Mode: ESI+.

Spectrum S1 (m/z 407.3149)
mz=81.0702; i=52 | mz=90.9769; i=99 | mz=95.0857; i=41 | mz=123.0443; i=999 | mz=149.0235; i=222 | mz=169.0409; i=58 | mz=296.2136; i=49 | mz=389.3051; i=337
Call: Ion C25H43O4+, likely [M+H]+ of C25H42O4; structure open. (p = 0.96). Retention 447 s.
Annotated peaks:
  389.3051 C25H41O3+ loss of H2O
  149.0235 C8H5O3+
  123.0443 C7H7O2+
  95.0857 C7H11+
  81.0702 C6H9+

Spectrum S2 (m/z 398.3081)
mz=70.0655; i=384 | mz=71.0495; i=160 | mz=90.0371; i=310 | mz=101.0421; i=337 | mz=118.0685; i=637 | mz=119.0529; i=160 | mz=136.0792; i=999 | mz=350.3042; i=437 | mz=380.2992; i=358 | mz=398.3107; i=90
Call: Formula C23H43NO2S ([M+H]+), rings plus double bonds: 3. No structure assigned. Retention 449 s.
Annotated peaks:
  398.3107 C23H44NO2S+ precursor
  380.2992 C23H42NOS+ loss of H2O
  350.3042 C22H40NO2+ loss of CH4S
  136.0792 C5H14NOS+
  119.0529 C5H11OS+
  118.0685 C5H12NS+
  101.0421 C5H9S+
  90.0371 C3H8NS+
  71.0495 C4H7O+
  70.0655 C4H8N+

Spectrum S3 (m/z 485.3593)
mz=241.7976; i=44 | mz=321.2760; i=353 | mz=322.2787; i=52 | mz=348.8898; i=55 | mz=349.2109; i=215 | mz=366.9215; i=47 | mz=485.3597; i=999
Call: No confident match or formula. Retention 467 s.

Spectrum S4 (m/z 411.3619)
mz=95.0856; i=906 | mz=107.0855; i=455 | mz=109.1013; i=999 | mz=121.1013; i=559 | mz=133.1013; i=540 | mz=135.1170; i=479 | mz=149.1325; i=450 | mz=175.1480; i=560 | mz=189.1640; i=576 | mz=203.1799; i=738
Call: Ion formula C29H47O+; adduct and structure open. (p = 1.00). Retention 470 s.
Annotated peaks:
  203.1799 C15H23+
  189.1640 C14H21+
  175.1480 C13H19+
  149.1325 C11H17+
  135.1170 C10H15+
  133.1013 C10H13+
  121.1013 C9H13+
  109.1013 C8H13+
  107.0855 C8H11+
  95.0856 C7H11+
